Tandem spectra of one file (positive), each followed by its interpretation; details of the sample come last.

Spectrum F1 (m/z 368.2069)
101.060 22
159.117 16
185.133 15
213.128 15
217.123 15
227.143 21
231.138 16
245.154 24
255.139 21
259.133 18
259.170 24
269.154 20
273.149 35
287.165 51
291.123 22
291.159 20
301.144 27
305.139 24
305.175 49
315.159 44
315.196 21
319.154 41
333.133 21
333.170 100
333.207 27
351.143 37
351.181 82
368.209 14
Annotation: Ion C19H30NO6+, likely [M+NH4]+ of C19H26O6; structure open. Retention 7.5 min.
Assigned peaks: 368.209 = C19H30NO6+ (precursor) | 351.181 = C19H27O6+ (NH3 lost) | 333.170 = C19H25O5+ (H2O + NH3 lost) | 319.154 = C18H23O5+ (CH7NO lost) | 315.159 = C19H23O4+ (2 H2O + NH3 lost) | 305.175 = C18H25O4+ (CH5NO2 lost) | 305.139 = C17H21O5+ (C2H9NO lost) | 301.144 = C18H21O4+ (CH9NO2 lost) | 291.159 = C17H23O4+ (C2H7NO2 lost) | 291.123 = C16H19O5+ (C3H11NO lost) | 287.165 = C18H23O3+ (CH7NO3 lost) | 273.149 = C17H21O3+ (C2H9NO3 lost) | 269.154 = C18H21O2+ (CH9NO4 lost) | 259.170 = C17H23O2+ | 259.133 = C16H19O3+ | 255.139 = C17H19O2+ | 245.154 = C16H21O2+ | 231.138 = C15H19O2+ | 227.143 = C16H19O+ | 217.123 = C14H17O2+ | 185.133 = C14H17+ | 159.117 = C12H15+ | 101.060 = C5H9O2+

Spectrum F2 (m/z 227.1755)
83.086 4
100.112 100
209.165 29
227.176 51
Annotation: Ion formula C12H23N2O2+; adduct and structure open. Retention 7.6 min.
Assigned peaks: 227.176 = C12H23N2O2+ (precursor) | 209.165 = C12H21N2O+ (H2O lost) | 100.112 = C6H14N+ | 83.086 = C6H11+

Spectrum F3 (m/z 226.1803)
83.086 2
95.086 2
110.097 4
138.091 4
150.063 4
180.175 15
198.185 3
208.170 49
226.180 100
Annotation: Ion C13H24NO2+, likely [M+H]+ of C13H23NO2; structure open. Retention 7.6 min.
Assigned peaks: 226.180 = C13H24NO2+ (precursor) | 208.170 = C13H22NO+ (H2O lost) | 198.185 = C12H24NO+ (CO lost) | 180.175 = C12H22N+ (CH2O2 lost) | 138.091 = C8H12NO+ (C5H12O lost) | 110.097 = C7H12N+ | 95.086 = C7H11+ | 83.086 = C6H11+

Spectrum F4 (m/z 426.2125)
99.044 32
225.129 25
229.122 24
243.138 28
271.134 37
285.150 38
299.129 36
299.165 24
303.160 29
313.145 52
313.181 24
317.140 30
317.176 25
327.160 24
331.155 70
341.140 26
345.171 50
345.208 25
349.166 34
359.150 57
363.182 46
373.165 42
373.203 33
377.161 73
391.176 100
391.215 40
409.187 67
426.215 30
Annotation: Ion C21H32NO8+, likely [M+NH4]+ of C21H28O8; structure open. Retention 7.6 min.
Assigned peaks: 426.215 = C21H32NO8+ (precursor) | 409.187 = C21H29O8+ (NH3 lost) | 391.176 = C21H27O7+ (H2O + NH3 lost) | 377.161 = C20H25O7+ (CH7NO lost) | 373.165 = C21H25O6+ (2 H2O + NH3 lost) | 359.150 = C20H23O6+ (CH9NO2 lost) | 345.171 = C20H25O5+ (CH7NO3 lost) | 341.140 = C20H21O5+ (CH11NO3 lost) | 327.160 = C20H23O4+ (CH9NO4 lost) | 303.160 = C18H23O4+ | 299.165 = C19H23O3+ | 299.129 = C18H19O4+ | 285.150 = C18H21O3+ | 243.138 = C16H19O2+ | 229.122 = C15H17O2+ | 225.129 = C16H17O+ | 99.044 = C5H7O2+

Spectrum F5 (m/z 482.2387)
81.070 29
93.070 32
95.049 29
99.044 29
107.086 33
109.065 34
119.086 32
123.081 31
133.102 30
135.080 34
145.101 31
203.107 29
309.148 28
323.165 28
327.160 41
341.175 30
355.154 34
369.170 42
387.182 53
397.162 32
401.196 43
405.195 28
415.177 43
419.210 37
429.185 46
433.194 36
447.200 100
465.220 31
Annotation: Ion C24H36NO9+, likely [M+NH4]+ of C24H32O9; structure open. Retention 7.6 min.
Assigned peaks: 447.200 = C24H31O8+ (H2O + NH3 lost) | 415.177 = C23H27O7+ (CH9NO2 lost) | 401.196 = C23H29O6+ (CH7NO3 lost) | 369.170 = C22H25O5+ | 355.154 = C21H23O5+ | 341.175 = C21H25O4+ | 323.165 = C21H23O3+ | 203.107 = C13H15O2+ | 145.101 = C11H13+ | 135.080 = C9H11O+ | 133.102 = C10H13+ | 123.081 = C8H11O+ | 119.086 = C9H11+ | 109.065 = C7H9O+ | 107.086 = C8H11+ | 99.044 = C5H7O2+ | 95.049 = C6H7O+ | 93.070 = C7H9+ | 81.070 = C6H9+

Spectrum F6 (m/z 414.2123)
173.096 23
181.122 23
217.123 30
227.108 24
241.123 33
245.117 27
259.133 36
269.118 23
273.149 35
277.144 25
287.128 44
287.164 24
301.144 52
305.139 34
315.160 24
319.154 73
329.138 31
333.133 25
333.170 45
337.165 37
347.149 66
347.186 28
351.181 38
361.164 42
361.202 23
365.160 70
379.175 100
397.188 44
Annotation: Ion C20H32NO8+, likely [M+NH4]+ of C20H28O8; structure open. Retention 7.6 min.
Assigned peaks: 379.175 = C20H27O7+ (H2O + NH3 lost) | 365.160 = C19H25O7+ (CH7NO lost) | 361.164 = C20H25O6+ (2 H2O + NH3 lost) | 351.181 = C19H27O6+ (CH5NO2 lost) | 347.149 = C19H23O6+ (CH9NO2 lost) | 337.165 = C18H25O6+ (C2H7NO2 lost) | 333.170 = C19H25O5+ (CH7NO3 lost) | 333.133 = C18H21O6+ (C2H11NO2 lost) | 329.138 = C19H21O5+ (CH11NO3 lost) | 319.154 = C18H23O5+ (C2H9NO3 lost) | 315.160 = C19H23O4+ (CH9NO4 lost) | 305.139 = C17H21O5+ | 301.144 = C18H21O4+ | 287.164 = C18H23O3+ | 287.128 = C17H19O4+ | 277.144 = C16H21O4+ | 273.149 = C17H21O3+ | 269.118 = C17H17O3+ | 227.108 = C15H15O2+ | 217.123 = C14H17O2+ | 181.122 = C11H17O2+ | 173.096 = C12H13O+

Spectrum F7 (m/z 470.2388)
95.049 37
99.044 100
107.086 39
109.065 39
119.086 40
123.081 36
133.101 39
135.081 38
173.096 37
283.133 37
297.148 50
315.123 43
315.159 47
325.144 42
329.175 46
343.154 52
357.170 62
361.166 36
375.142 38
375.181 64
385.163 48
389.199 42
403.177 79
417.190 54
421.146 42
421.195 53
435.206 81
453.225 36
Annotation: Ion formula C23H36NO9+; adduct and structure open. Retention 7.6 min.
Assigned peaks: 375.181 = C21H27O6+ (C2H9NO3 lost) | 361.166 = C20H25O6+ | 357.170 = C21H25O5+ | 343.154 = C20H23O5+ | 329.175 = C20H25O4+ | 325.144 = C20H21O4+ | 173.096 = C12H13O+ | 135.081 = C9H11O+ | 133.101 = C10H13+ | 123.081 = C8H11O+ | 119.086 = C9H11+ | 109.065 = C7H9O+ | 107.086 = C8H11+ | 99.044 = C5H7O2+ | 95.049 = C6H7O+

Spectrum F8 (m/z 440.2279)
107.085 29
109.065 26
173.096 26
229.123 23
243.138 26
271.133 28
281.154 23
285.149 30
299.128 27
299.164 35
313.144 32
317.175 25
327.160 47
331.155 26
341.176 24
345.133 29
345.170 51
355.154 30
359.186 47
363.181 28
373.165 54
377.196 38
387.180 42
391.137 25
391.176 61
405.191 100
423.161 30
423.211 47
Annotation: Ion C22H34NO8+, likely [M+NH4]+ of C22H30O8; structure open. Retention 7.6 min.
Assigned peaks: 405.191 = C22H29O7+ (H2O + NH3 lost) | 391.176 = C21H27O7+ (CH7NO lost) | 387.180 = C22H27O6+ (2 H2O + NH3 lost) | 377.196 = C21H29O6+ (CH5NO2 lost) | 373.165 = C21H25O6+ (CH9NO2 lost) | 363.181 = C20H27O6+ (C2H7NO2 lost) | 359.186 = C21H27O5+ (CH7NO3 lost) | 355.154 = C21H23O5+ (CH11NO3 lost) | 345.170 = C20H25O5+ (C2H9NO3 lost) | 345.133 = C19H21O6+ (C3H13NO2 lost) | 341.176 = C21H25O4+ (CH9NO4 lost) | 331.155 = C19H23O5+ | 327.160 = C20H23O4+ | 317.175 = C19H25O4+ | 313.144 = C19H21O4+ | 299.164 = C19H23O3+ | 281.154 = C19H21O2+ | 243.138 = C16H19O2+ | 229.123 = C15H17O2+ | 173.096 = C12H13O+ | 109.065 = C7H9O+ | 107.085 = C8H11+

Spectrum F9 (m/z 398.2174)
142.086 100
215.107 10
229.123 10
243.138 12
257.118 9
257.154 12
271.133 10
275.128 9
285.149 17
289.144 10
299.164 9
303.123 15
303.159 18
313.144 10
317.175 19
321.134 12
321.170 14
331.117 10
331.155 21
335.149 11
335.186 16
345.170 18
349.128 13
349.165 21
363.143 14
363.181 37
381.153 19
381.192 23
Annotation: Ion formula C20H32NO7+; adduct and structure open. Retention 7.6 min.
Assigned peaks: 381.192 = C20H29O7+ (NH3 lost) | 363.181 = C20H27O6+ (H2O + NH3 lost) | 349.165 = C19H25O6+ (CH7NO lost) | 345.170 = C20H25O5+ (2 H2O + NH3 lost) | 335.186 = C19H27O5+ (CH5NO2 lost) | 335.149 = C18H23O6+ (C2H9NO lost) | 331.155 = C19H23O5+ (CH9NO2 lost) | 321.170 = C18H25O5+ (C2H7NO2 lost) | 321.134 = C17H21O6+ (C3H11NO lost) | 317.175 = C19H25O4+ (CH7NO3 lost) | 313.144 = C19H21O4+ (CH11NO3 lost) | 303.159 = C18H23O4+ (C2H9NO3 lost) | 303.123 = C17H19O5+ (C3H13NO2 lost) | 299.164 = C19H23O3+ (CH9NO4 lost) | 289.144 = C17H21O4+ | 285.149 = C18H21O3+ | 271.133 = C17H19O3+ | 257.154 = C17H21O2+ | 215.107 = C14H15O2+

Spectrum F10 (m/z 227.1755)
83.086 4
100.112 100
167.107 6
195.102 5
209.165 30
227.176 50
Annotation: Ion formula C12H23N2O2+; adduct and structure open. Retention 7.7 min.
Assigned peaks: 227.176 = C12H23N2O2+ (precursor) | 209.165 = C12H21N2O+ (H2O lost) | 167.107 = C10H15O2+ (C2H8N2 lost) | 100.112 = C6H14N+ | 83.086 = C6H11+

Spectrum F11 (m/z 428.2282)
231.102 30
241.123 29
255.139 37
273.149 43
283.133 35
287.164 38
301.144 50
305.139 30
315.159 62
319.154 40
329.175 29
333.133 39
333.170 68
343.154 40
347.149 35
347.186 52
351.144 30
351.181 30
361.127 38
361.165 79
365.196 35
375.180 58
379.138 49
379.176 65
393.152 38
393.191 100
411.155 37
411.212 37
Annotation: Ion C21H34NO8+, likely [M+NH4]+ of C21H30O8; structure open. Retention 7.7 min.
Assigned peaks: 393.191 = C21H29O7+ (H2O + NH3 lost) | 379.176 = C20H27O7+ (CH7NO lost) | 375.180 = C21H27O6+ (2 H2O + NH3 lost) | 365.196 = C20H29O6+ (CH5NO2 lost) | 361.165 = C20H25O6+ (CH9NO2 lost) | 351.181 = C19H27O6+ (C2H7NO2 lost) | 351.144 = C18H23O7+ (C3H11NO lost) | 347.186 = C20H27O5+ (CH7NO3 lost) | 347.149 = C19H23O6+ (C2H11NO2 lost) | 343.154 = C20H23O5+ (CH11NO3 lost) | 333.170 = C19H25O5+ (C2H9NO3 lost) | 333.133 = C18H21O6+ (C3H13NO2 lost) | 329.175 = C20H25O4+ (CH9NO4 lost) | 319.154 = C18H23O5+ | 315.159 = C19H23O4+ | 301.144 = C18H21O4+ | 287.164 = C18H23O3+ | 283.133 = C18H19O3+ | 231.102 = C14H15O3+

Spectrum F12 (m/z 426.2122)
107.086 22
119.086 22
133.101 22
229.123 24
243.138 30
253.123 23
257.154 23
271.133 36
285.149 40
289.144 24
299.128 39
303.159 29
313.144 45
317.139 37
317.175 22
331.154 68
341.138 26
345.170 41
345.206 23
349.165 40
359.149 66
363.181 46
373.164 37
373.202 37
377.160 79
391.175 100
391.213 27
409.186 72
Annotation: Ion C21H32NO8+, likely [M+NH4]+ of C21H28O8; structure open. Retention 7.7 min.
Assigned peaks: 409.186 = C21H29O8+ (NH3 lost) | 391.175 = C21H27O7+ (H2O + NH3 lost) | 377.160 = C20H25O7+ (CH7NO lost) | 363.181 = C20H27O6+ (CH5NO2 lost) | 359.149 = C20H23O6+ (CH9NO2 lost) | 349.165 = C19H25O6+ (C2H7NO2 lost) | 345.170 = C20H25O5+ (CH7NO3 lost) | 341.138 = C20H21O5+ (CH11NO3 lost) | 331.154 = C19H23O5+ (C2H9NO3 lost) | 317.175 = C19H25O4+ | 317.139 = C18H21O5+ | 313.144 = C19H21O4+ | 303.159 = C18H23O4+ | 299.128 = C18H19O4+ | 289.144 = C17H21O4+ | 285.149 = C18H21O3+ | 257.154 = C17H21O2+ | 243.138 = C16H19O2+ | 229.123 = C15H17O2+ | 133.101 = C10H13+ | 119.086 = C9H11+ | 107.086 = C8H11+

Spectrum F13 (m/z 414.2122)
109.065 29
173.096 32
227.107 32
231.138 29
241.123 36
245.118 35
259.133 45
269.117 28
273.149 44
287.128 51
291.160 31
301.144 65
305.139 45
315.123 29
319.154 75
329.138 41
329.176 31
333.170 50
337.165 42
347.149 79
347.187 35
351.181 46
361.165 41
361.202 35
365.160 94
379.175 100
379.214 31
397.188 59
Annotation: Ion C20H32NO8+, likely [M+NH4]+ of C20H28O8; structure open. Retention 7.7 min.
Assigned peaks: 379.175 = C20H27O7+ (H2O + NH3 lost) | 365.160 = C19H25O7+ (CH7NO lost) | 361.165 = C20H25O6+ (2 H2O + NH3 lost) | 351.181 = C19H27O6+ (CH5NO2 lost) | 347.149 = C19H23O6+ (CH9NO2 lost) | 337.165 = C18H25O6+ (C2H7NO2 lost) | 333.170 = C19H25O5+ (CH7NO3 lost) | 329.138 = C19H21O5+ (CH11NO3 lost) | 319.154 = C18H23O5+ (C2H9NO3 lost) | 315.123 = C18H19O5+ (C2H13NO3 lost) | 305.139 = C17H21O5+ | 301.144 = C18H21O4+ | 291.160 = C17H23O4+ | 287.128 = C17H19O4+ | 273.149 = C17H21O3+ | 269.117 = C17H17O3+ | 231.138 = C15H19O2+ | 227.107 = C15H15O2+ | 173.096 = C12H13O+ | 109.065 = C7H9O+

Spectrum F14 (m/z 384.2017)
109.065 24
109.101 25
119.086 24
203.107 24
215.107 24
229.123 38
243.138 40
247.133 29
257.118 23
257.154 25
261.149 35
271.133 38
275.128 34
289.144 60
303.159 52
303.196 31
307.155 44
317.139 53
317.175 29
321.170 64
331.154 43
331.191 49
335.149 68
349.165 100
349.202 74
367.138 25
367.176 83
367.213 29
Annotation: Ion C19H30NO7+, likely [M+NH4]+ of C19H26O7; structure open. Retention 7.7 min.
Assigned peaks: 367.176 = C19H27O7+ (NH3 lost) | 349.165 = C19H25O6+ (H2O + NH3 lost) | 335.149 = C18H23O6+ (CH7NO lost) | 331.154 = C19H23O5+ (2 H2O + NH3 lost) | 321.170 = C18H25O5+ (CH5NO2 lost) | 317.139 = C18H21O5+ (CH9NO2 lost) | 307.155 = C17H23O5+ (C2H7NO2 lost) | 303.159 = C18H23O4+ (CH7NO3 lost) | 289.144 = C17H21O4+ (C2H9NO3 lost) | 275.128 = C16H19O4+ | 271.133 = C17H19O3+ | 261.149 = C16H21O3+ | 257.154 = C17H21O2+ | 257.118 = C16H17O3+ | 247.133 = C15H19O3+ | 243.138 = C16H19O2+ | 203.107 = C13H15O2+ | 119.086 = C9H11+ | 109.101 = C8H13+ | 109.065 = C7H9O+

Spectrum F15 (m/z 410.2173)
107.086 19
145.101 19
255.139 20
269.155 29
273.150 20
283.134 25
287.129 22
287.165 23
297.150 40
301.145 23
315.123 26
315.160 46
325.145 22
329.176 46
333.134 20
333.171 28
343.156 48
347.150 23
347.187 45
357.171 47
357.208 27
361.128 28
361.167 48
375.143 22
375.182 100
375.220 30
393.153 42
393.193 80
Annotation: Ion C21H32NO7+, likely [M+NH4]+ of C21H28O7; structure open. Retention 7.7 min.
Assigned peaks: 375.182 = C21H27O6+ (H2O + NH3 lost) | 357.171 = C21H25O5+ (2 H2O + NH3 lost) | 347.150 = C19H23O6+ (C2H9NO lost) | 333.134 = C18H21O6+ (C3H11NO lost) | 325.145 = C20H21O4+ (CH11NO3 lost) | 315.160 = C19H23O4+ (C2H9NO3 lost) | 315.123 = C18H19O5+ (C3H13NO2 lost) | 287.165 = C18H23O3+ | 283.134 = C18H19O3+ | 273.150 = C17H21O3+ | 269.155 = C18H21O2+ | 145.101 = C11H13+ | 107.086 = C8H11+

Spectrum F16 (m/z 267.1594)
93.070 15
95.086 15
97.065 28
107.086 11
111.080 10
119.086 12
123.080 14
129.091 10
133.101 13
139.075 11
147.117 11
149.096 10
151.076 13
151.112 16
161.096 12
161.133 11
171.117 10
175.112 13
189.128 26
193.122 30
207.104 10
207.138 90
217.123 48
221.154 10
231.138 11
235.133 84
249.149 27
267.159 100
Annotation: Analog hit: Methyl jasmonate | CCC=CCC1C(=O)CCC1CC(=O)OC | [M+H]+ | delta +42.0106 | +C2H2O. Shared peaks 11, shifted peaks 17. Ion C15H23O4+, neutral C15H22O4. The formula is firmer than the structure. Retention 7.7 min.
Assigned peaks: 267.159 = C15H23O4+ (precursor) | 249.149 = C15H21O3+ (H2O lost) | 235.133 = C14H19O3+ (CH4O lost) | 231.138 = C15H19O2+ (2 H2O lost) | 217.123 = C14H17O2+ (CH6O2 lost) | 207.138 = C13H19O2+ (C2H4O2 lost) | 193.122 = C12H17O2+ (C3H6O2 lost) | 189.128 = C13H17O+ (C2H6O3 lost) | 175.112 = C12H15O+ (C3H8O3 lost) | 161.133 = C12H17+ | 161.096 = C11H13O+ | 151.112 = C10H15O+ | 151.076 = C9H11O2+ | 149.096 = C10H13O+ | 147.117 = C11H15+ | 139.075 = C8H11O2+ | 133.101 = C10H13+ | 123.080 = C8H11O+ | 119.086 = C9H11+ | 111.080 = C7H11O+ | 107.086 = C8H11+ | 97.065 = C6H9O+ | 95.086 = C7H11+ | 93.070 = C7H9+

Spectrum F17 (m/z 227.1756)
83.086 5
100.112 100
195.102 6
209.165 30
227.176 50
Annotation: Ion formula C12H23N2O2+; adduct and structure open. Retention 7.8 min.
Assigned peaks: 227.176 = C12H23N2O2+ (precursor) | 209.165 = C12H21N2O+ (H2O lost) | 100.112 = C6H14N+ | 83.086 = C6H11+

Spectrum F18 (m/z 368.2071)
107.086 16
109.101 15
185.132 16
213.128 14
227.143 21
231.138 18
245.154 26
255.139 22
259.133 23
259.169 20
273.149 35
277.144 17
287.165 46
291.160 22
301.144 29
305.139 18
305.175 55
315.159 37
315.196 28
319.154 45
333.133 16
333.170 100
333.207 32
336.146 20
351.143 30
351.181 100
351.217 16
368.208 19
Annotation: Ion C19H30NO6+, likely [M+NH4]+ of C19H26O6; structure open. Retention 7.8 min.
Assigned peaks: 368.208 = C19H30NO6+ (precursor) | 351.181 = C19H27O6+ (NH3 lost) | 333.170 = C19H25O5+ (H2O + NH3 lost) | 319.154 = C18H23O5+ (CH7NO lost) | 315.159 = C19H23O4+ (2 H2O + NH3 lost) | 305.175 = C18H25O4+ (CH5NO2 lost) | 305.139 = C17H21O5+ (C2H9NO lost) | 301.144 = C18H21O4+ (CH9NO2 lost) | 291.160 = C17H23O4+ (C2H7NO2 lost) | 287.165 = C18H23O3+ (CH7NO3 lost) | 277.144 = C16H21O4+ (C3H9NO2 lost) | 273.149 = C17H21O3+ (C2H9NO3 lost) | 259.169 = C17H23O2+ | 259.133 = C16H19O3+ | 255.139 = C17H19O2+ | 245.154 = C16H21O2+ | 231.138 = C15H19O2+ | 227.143 = C16H19O+ | 185.132 = C14H17+ | 109.101 = C8H13+ | 107.086 = C8H11+

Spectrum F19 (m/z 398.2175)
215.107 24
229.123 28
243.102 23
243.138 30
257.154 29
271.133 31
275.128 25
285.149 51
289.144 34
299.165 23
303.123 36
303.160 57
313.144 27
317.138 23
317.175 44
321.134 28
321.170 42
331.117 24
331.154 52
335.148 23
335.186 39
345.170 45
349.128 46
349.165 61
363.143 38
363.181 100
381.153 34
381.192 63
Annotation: Ion C20H32NO7+, likely [M+NH4]+ of C20H28O7; structure open. Retention 7.8 min.
Assigned peaks: 381.192 = C20H29O7+ (NH3 lost) | 363.181 = C20H27O6+ (H2O + NH3 lost) | 349.165 = C19H25O6+ (CH7NO lost) | 345.170 = C20H25O5+ (2 H2O + NH3 lost) | 335.186 = C19H27O5+ (CH5NO2 lost) | 335.148 = C18H23O6+ (C2H9NO lost) | 331.154 = C19H23O5+ (CH9NO2 lost) | 321.170 = C18H25O5+ (C2H7NO2 lost) | 321.134 = C17H21O6+ (C3H11NO lost) | 317.175 = C19H25O4+ (CH7NO3 lost) | 317.138 = C18H21O5+ (C2H11NO2 lost) | 313.144 = C19H21O4+ (CH11NO3 lost) | 303.160 = C18H23O4+ (C2H9NO3 lost) | 303.123 = C17H19O5+ (C3H13NO2 lost) | 299.165 = C19H23O3+ (CH9NO4 lost) | 289.144 = C17H21O4+ | 285.149 = C18H21O3+ | 271.133 = C17H19O3+ | 257.154 = C17H21O2+ | 215.107 = C14H15O2+

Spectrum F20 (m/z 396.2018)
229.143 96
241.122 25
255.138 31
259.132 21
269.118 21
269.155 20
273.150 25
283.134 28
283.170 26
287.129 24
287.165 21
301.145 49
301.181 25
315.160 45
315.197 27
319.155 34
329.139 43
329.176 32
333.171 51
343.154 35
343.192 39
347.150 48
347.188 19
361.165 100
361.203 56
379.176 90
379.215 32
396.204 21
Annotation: Ion C20H30NO7+, likely [M+NH4]+ of C20H26O7; structure open. Retention 7.8 min.
Assigned peaks: 396.204 = C20H30NO7+ (precursor) | 379.176 = C20H27O7+ (NH3 lost) | 361.165 = C20H25O6+ (H2O + NH3 lost) | 347.150 = C19H23O6+ (CH7NO lost) | 343.154 = C20H23O5+ (2 H2O + NH3 lost) | 329.139 = C19H21O5+ (CH9NO2 lost) | 319.155 = C18H23O5+ (C2H7NO2 lost) | 315.160 = C19H23O4+ (CH7NO3 lost) | 301.181 = C19H25O3+ (CH5NO4 lost) | 287.165 = C18H23O3+ | 287.129 = C17H19O4+ | 283.170 = C19H23O2+ | 273.150 = C17H21O3+ | 269.155 = C18H21O2+ | 269.118 = C17H17O3+ | 259.132 = C16H19O3+ | 255.138 = C17H19O2+ | 229.143 = C12H21O4+

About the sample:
Source given for the study: environmental samples
Instrument: Q Exactive
Study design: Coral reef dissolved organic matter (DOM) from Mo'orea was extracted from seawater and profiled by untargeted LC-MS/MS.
Setting: coral reef, Mo'orea
Method: Q Exactive LC-MS/MS, PPL extract
Material: seawater DOM (PPL extract)
Project: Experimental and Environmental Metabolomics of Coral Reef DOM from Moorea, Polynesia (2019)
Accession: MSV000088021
